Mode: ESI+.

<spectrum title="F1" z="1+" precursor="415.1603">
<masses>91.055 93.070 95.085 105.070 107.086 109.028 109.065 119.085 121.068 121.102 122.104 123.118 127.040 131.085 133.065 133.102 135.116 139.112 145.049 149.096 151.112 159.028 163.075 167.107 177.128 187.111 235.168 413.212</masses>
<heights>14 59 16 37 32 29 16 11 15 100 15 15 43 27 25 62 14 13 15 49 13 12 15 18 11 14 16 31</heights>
<ion>"" "C7H9+" "C7H11+" "C8H9+" "C8H11+" "C6H5O2+" "C7H9O+" "C9H11+" "" "C9H13+" "" "" "C6H7O3+" "C10H11+" "C9H9O+" "C10H13+" "C10H15+" "C9H15O+" "C6H9O4+" "C10H13O+" "C10H15O+" "C6H7O5+" "C10H11O2+" "C10H15O2+" "C12H17O+" "C13H15O+" "" ""</ion>
</spectrum>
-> The ion is C19H27O10+. Estimated probability 0.99. Elutes at 4.0 min.

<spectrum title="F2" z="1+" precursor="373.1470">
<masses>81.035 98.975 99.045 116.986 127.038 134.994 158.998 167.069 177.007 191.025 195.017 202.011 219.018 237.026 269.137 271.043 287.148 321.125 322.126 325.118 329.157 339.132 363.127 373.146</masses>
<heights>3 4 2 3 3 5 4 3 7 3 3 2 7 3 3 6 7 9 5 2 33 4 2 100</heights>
<ion>"" "" "C5H7O2+" "" "C6H7O3+" "" "" "" "" "" "" "" "" "" "C14H21O5+ loss of CH5NaO4" "C9H12NaO8+ loss of C6H14O" "C12H24NaO6+ loss of C3H2O3" "" "" "" "C14H26NaO7+ loss of CO2" "" "" "C15H26NaO9+ (precursor)"</ion>
</spectrum>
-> Ion C15H26NaO9+, likely [M+Na]+ of C15H26O9; structure open. Likely class: Fatty Acyls. Estimated probability 0.93. Elutes at 4.4 min.
Candidates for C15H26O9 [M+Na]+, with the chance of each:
- 0.20 CCCCCCOC1OC(COC(=O)CC(=O)O)C(O)C(O)C1O (in silico)
- 0.80 not listed

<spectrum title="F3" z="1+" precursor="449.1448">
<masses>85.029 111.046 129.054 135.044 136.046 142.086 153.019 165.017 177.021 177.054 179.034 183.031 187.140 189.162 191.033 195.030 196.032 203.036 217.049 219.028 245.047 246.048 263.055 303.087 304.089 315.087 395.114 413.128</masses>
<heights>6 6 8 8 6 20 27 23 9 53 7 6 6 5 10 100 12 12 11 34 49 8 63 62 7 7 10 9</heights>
<ion>"C4H5O2+" "" "C6H9O3+" "C8H7O2+" "" "" "C7H5O4+" "" "" "C10H9O3+" "C9H7O4+" "" "" "" "" "C9H7O5+" "" "" "C12H9O4+" "C11H7O5+" "" "" "C13H11O6+ loss of C9H14O4" "C16H15O6+ loss of C6H10O4" "" "C17H15O6+ loss of C5H10O4" "" ""</ion>
</spectrum>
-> Ion C22H25O10+, likely [M+H]+ of C22H24O10; structure open. Likely class: Flavonoids. Estimated probability 0.98. Elutes at 4.1 min.

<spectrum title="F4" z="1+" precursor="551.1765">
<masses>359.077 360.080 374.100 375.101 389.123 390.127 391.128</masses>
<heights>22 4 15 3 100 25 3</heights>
<ion>"C18H15O8+ loss of C8H16O5" "" "C19H18O8+•" "" "C20H21O8+ loss of C6H10O5" "" ""</ion>
</spectrum>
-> Ion C26H31O13+, likely [M+H]+ of C26H30O13; structure open. Likely class: Flavonoids. Estimated probability 0.98. Elutes at 4.4 min.

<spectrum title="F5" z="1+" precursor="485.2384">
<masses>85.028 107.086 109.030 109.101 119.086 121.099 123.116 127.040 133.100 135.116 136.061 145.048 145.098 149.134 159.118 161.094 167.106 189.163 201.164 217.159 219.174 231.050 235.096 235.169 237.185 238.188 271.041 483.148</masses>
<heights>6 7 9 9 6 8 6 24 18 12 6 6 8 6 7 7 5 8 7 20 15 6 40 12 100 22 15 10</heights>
<ion>"C4H5O2+" "C8H11+" "" "C8H13+" "C9H11+" "" "C9H15+" "C6H7O3+" "C10H13+" "C10H15+" "" "" "" "" "" "" "C10H15O2+" "C14H21+" "C15H21+" "C15H21O+" "C15H23O+" "C9H11O7+" "C13H15O4+" "C15H23O2+" "C15H25O2+" "" "" ""</ion>
</spectrum>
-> Ion C24H37O10+, likely [M+H]+ of C24H36O10; structure open. Likely class: Prenol lipids. Estimated probability 0.95. Elutes at 4.6 min.

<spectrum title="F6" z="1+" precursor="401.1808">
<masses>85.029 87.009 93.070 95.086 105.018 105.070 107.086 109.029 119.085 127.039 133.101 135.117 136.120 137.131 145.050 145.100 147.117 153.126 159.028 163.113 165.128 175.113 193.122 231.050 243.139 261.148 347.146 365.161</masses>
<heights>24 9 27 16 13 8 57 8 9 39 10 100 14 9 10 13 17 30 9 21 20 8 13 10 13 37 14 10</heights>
<ion>"C4H5O2+" "" "C7H9+" "C7H11+" "C3H5O4+" "C8H9+" "C8H11+" "C6H5O2+" "C9H11+" "C6H7O3+" "C10H13+" "C10H15+" "" "" "C6H9O4+" "" "C11H15+" "C10H17O+" "C6H7O5+" "" "C11H17O+" "" "C12H17O2+" "C9H11O7+ loss of C10H18O2" "C16H19O2+ loss of C3H10O7" "C16H21O3+ loss of C3H8O6" "" "C19H25O7+ loss of 2 H2O"</ion>
</spectrum>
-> The ion is C19H29O9+. Estimated probability 0.98. Elutes at 4.1 min.

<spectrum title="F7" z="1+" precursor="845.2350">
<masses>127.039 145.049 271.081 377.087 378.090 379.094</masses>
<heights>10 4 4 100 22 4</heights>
<ion>"C6H7O3+" "C6H9O4+" "C12H15O7+" "C18H17O9+" "" ""</ion>
</spectrum>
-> The ion is C36H45O23+. Estimated probability 0.99. Elutes at 4.0 min.

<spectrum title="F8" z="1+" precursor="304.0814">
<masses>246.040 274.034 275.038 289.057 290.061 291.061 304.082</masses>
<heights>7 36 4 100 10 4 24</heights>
<ion>"C12H8NO5+ loss of C3H6O" "C13H8NO6+ loss of C2H6" "" "C14H11NO6+•" "" "" "C15H14NO6+ (precursor)"</ion>
</spectrum>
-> Ion C15H14NO6+, likely [M+H]+ of C15H13NO6; structure open. Estimated probability 0.98. Elutes at 4.4 min.

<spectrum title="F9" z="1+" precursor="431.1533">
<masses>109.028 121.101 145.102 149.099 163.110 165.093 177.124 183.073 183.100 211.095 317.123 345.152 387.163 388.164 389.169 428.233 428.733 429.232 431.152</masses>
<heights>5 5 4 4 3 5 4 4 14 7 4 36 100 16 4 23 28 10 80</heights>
<ion>"C6H5O2+" "C9H13+" "C11H13+" "" "" "" "C10H18NaO+" "" "C8H16NaO3+" "C11H15O4+" "C14H21O8+ loss of C3H7NaO3" "C14H26NaO8+ loss of C3H2O3" "C16H28NaO9+ loss of CO2" "" "" "" "" "" "C17H28NaO11+ (precursor)"</ion>
</spectrum>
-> Ion C17H28NaO11+, likely [M+Na]+ of C17H28O11; structure open. Estimated probability 0.91. Elutes at 4.2 min.

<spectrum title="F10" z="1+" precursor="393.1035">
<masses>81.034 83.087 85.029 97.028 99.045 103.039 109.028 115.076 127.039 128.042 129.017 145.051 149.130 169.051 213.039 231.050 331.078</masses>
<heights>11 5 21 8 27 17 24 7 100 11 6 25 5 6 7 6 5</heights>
<ion>"C5H5O+" "" "C4H5O2+" "C5H5O2+" "C5H7O2+" "C4H7O3+" "C6H5O2+" "" "C6H7O3+" "" "" "" "" "" "C9H9O6+ loss of C6H12O6" "C9H11O7+ loss of C6H10O5" ""</ion>
</spectrum>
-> The ion is C15H21O12+. Estimated probability 0.98. Elutes at 4.2 min.

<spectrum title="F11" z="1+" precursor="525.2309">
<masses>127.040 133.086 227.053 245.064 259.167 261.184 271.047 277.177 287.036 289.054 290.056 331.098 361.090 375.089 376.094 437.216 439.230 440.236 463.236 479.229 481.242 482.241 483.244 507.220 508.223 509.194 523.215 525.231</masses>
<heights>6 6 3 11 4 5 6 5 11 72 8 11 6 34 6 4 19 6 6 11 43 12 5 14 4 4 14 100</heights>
<ion>"" "C6H13O3+" "C8H12NaO6+" "C8H14NaO7+" "C15H24NaO2+" "C17H25O2+" "" "C15H26NaO3+" "C9H12NaO9+" "" "" "" "" "C13H20NaO11+ loss of C11H18" "" "" "C21H36NaO8+ loss of C3H2O3" "" "" "" "C23H38NaO9+ loss of CO2" "" "" "C24H36NaO10+ loss of H2O" "" "" "" "C24H38NaO11+ (precursor)"</ion>
</spectrum>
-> Ion C24H38NaO11+, likely [M+Na]+ of C24H38O11; structure open. Estimated probability 0.92. Elutes at 4.5 min.

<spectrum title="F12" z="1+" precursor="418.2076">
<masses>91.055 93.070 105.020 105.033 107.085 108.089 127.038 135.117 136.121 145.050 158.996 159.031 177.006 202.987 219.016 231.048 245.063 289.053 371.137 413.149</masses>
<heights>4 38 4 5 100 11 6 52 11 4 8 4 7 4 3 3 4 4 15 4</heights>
<ion>"C7H7+" "C7H9+" "" "C7H5O+" "C8H11+" "" "C6H7O3+" "C10H15+" "" "" "" "" "" "" "" "" "" "" "" ""</ion>
</spectrum>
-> Ion C19H32NO9+, likely [M+NH4]+ of C19H28O9; structure open. Estimated probability 0.94. Elutes at 4.8 min.

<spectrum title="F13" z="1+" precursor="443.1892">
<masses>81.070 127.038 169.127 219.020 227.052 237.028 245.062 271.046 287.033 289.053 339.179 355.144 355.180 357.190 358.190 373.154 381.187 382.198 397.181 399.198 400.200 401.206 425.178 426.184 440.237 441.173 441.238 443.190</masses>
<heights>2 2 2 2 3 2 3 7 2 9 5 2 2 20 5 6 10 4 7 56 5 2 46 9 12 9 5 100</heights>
<ion>"" "" "" "" "C8H12NaO6+" "" "C8H14NaO7+ loss of C11H18O3" "" "" "C9H14NaO9+ loss of C10H18O" "" "" "" "" "" "" "C18H30NaO7+ loss of CH2O3" "" "" "C18H32NaO8+ loss of CO2" "" "" "C19H30NaO9+ loss of H2O" "" "" "" "" "C19H32NaO10+ (precursor)"</ion>
</spectrum>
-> Ion C19H32NaO10+, likely [M+Na]+ of C19H32O10; structure open. Estimated probability 0.96. Elutes at 4.2 min.

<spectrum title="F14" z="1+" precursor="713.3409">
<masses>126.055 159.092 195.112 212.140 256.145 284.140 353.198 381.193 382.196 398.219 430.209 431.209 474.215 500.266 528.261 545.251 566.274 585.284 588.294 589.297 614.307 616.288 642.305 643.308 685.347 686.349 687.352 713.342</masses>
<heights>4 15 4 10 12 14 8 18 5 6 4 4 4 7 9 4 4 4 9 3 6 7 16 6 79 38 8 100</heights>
<ion>"C6H8NO2+" "C10H11N2+" "C10H15N2O2+" "C10H18N3O2+" "C15H18N3O+" "C16H18N3O2+" "" "C21H25N4O3+" "" "C21H28N5O3+" "C21H28N5O5+" "" "" "" "C30H34N5O4+ loss of C7H11N3O3" "" "" "" "" "" "C33H40N7O5+ loss of C4H5NO2" "C32H38N7O6+ loss of C5H7NO" "C34H40N7O6+ loss of C3H5NO" "" "C36H45N8O6+ loss of CO" "" "" "C37H45N8O7+ (precursor)"</ion>
</spectrum>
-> Ion C37H45N8O7+, likely [M+H]+ of C37H44N8O7; structure open. Likely class: Carboxylic acids and derivatives. Estimated probability 0.99. Elutes at 4.8 min.
Candidates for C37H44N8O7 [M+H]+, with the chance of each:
- 0.21 CC1NC(=O)CNC(=O)CNC(=O)C(Cc2ccccc2)NC(=O)C(Cc2c[nH]c3ccccc23)NC(=O)C2CCCN2C(=O)C2CCCN2C1=O (in silico)
- 0.79 not listed

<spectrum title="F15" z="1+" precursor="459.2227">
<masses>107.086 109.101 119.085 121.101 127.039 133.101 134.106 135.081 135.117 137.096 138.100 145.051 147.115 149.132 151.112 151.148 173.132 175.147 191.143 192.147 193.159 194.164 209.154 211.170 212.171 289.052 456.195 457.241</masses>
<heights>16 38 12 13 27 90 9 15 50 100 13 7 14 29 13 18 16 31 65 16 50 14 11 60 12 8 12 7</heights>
<ion>"C8H11+" "C8H13+" "C9H11+" "C9H13+" "C6H7O3+" "C10H13+" "" "C9H11O+" "C10H15+" "C9H13O+" "" "" "" "C11H17+" "C10H15O+" "C11H19+" "C13H17+" "" "C13H19O+" "" "C13H21O+" "" "C13H21O2+" "" "" "" "" ""</ion>
</spectrum>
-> Ion C22H35O10+, likely [M+H]+ of C22H34O10; structure open. Estimated probability 0.95. Elutes at 4.4 min.
Candidates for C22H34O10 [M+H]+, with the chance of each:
- 0.12 CC1=CC(=O)CC(C)(C)C1CCC(C)OC1OC(COC(=O)CC(=O)O)C(O)C(O)C1O
- 0.88 not listed

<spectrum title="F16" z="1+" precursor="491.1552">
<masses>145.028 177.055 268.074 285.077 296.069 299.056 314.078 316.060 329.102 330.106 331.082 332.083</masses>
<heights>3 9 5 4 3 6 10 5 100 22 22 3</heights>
<ion>"" "C10H9O3+" "" "C16H13O5+" "" "C16H11O6+ loss of C8H16O5" "" "" "C18H17O6+ loss of C6H10O5" "" "C17H15O7+ loss of C7H12O4" ""</ion>
</spectrum>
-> Ion C24H27O11+, likely [M+H]+ of C24H26O11; structure open. Estimated probability 0.93. Elutes at 4.2 min.
Candidates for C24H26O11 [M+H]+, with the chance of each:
- 0.16 COc1ccccc1-c1cc(=O)c2c(OC3OC(CO)C(O)C(O)C3O)cc(OC)c(OC)c2o1
- 0.84 not listed

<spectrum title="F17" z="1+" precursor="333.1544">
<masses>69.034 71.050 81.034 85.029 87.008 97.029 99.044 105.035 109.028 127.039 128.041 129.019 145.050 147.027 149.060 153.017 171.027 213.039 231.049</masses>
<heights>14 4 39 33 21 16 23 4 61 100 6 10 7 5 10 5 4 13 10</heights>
<ion>"C4H5O+" "C4H7O+" "C5H5O+" "C4H5O2+" "C3H3O3+" "C5H5O2+" "C5H7O2+" "" "C6H5O2+" "C6H7O3+" "" "C5H5O4+" "C6H9O4+ loss of C9H16O4" "" "C9H9O2+ loss of C6H16O6" "" "" "" ""</ion>
</spectrum>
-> The ion is C15H25O8+. Estimated probability 0.99. Elutes at 4.4 min.

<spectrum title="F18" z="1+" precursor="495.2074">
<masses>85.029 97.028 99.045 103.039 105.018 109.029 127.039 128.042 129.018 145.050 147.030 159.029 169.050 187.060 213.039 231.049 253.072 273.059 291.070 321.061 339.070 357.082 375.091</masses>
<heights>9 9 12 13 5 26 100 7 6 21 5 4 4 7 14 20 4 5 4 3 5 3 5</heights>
<ion>"C4H5O2+" "C5H5O2+" "C5H7O2+" "C4H7O3+" "C3H5O4+" "C6H5O2+" "C6H7O3+" "" "C5H5O4+" "C6H9O4+" "C5H7O5+" "" "" "C8H11O5+" "C9H9O6+" "C9H11O7+" "" "C11H13O8+" "C11H15O9+" "" "" "" ""</ion>
</spectrum>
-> The ion is C21H35O13+. Estimated probability 0.98. Elutes at 4.7 min.

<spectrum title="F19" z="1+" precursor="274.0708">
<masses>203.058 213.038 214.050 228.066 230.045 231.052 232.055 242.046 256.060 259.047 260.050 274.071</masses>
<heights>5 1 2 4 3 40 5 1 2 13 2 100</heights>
<ion>"C11H9NO3+•" "" "C12H8NO3+ loss of C2H4O2" "C13H10NO3+ loss of CH2O2" "C12H8NO4+ loss of C2H4O" "C12H9NO4+•" "" "" "C14H10NO4+ loss of H2O" "C13H9NO5+•" "" "C14H12NO5+ (precursor)"</ion>
</spectrum>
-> Ion C14H12NO5+, likely [M+H]+ of C14H11NO5; structure open. Estimated probability 0.99. Elutes at 4.6 min.

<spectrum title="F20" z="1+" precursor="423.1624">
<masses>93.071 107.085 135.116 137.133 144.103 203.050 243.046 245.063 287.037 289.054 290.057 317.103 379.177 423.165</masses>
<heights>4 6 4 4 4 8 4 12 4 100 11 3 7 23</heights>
<ion>"" "C8H11+" "C10H15+" "" "" "" "" "C8H14NaO7+ loss of C11H14O2" "" "C11H13O9+ loss of C8H15Na" "" "" "" "C19H28NaO9+ (precursor)"</ion>
</spectrum>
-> Ion C19H28NaO9+, likely [M+Na]+ of C19H28O9; structure open. Likely class: Prenol lipids. Estimated probability 0.95. Elutes at 4.7 min.

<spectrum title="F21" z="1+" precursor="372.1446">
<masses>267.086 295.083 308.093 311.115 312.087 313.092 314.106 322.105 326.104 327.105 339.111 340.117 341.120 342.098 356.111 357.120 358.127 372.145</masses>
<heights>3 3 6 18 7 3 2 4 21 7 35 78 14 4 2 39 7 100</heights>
<ion>"" "" "" "C18H17NO4+•" "C17H14NO5+ loss of C3H8O" "" "" "" "C18H16NO5+ loss of C2H6O" "" "C19H17NO5+•" "C19H18NO5+ loss of CH4O" "" "C18H16NO6+ loss of C2H6" "" "C19H19NO6+•" "C19H20NO6+ loss of CH2" "C20H22NO6+ (precursor)"</ion>
</spectrum>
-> Ion C20H22NO6+, likely [M+H]+ of C20H21NO6; structure open. Estimated probability 0.91. Elutes at 4.7 min.

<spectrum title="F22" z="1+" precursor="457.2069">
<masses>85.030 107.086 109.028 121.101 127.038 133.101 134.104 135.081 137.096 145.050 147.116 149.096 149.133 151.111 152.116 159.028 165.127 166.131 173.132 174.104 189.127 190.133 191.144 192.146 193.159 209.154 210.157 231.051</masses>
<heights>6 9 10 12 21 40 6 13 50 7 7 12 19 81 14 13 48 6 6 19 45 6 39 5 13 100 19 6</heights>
<ion>"" "C8H11+" "C6H5O2+" "C9H13+" "C6H7O3+" "C10H13+" "" "C9H11O+" "C9H13O+" "C6H9O4+" "C11H15+" "C10H13O+" "C11H17+" "C10H15O+" "" "C6H7O5+" "C11H17O+" "" "C13H17+" "C12H14O+•" "C13H17O+" "" "C13H19O+" "" "C13H21O+" "C13H21O2+" "" ""</ion>
</spectrum>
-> The ion is C22H33O10+. Likely class: Fatty Acyls. Estimated probability 0.99. Elutes at 4.3 min.

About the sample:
Source given for the study: food metagenome
Instrument: maXis
Preparation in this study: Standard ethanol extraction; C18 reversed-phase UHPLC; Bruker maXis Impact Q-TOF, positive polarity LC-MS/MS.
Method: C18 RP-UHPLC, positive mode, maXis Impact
Extract: ethanol
Material: orange
Dataset: GFOP - Food - Plate12 fruit vegetable
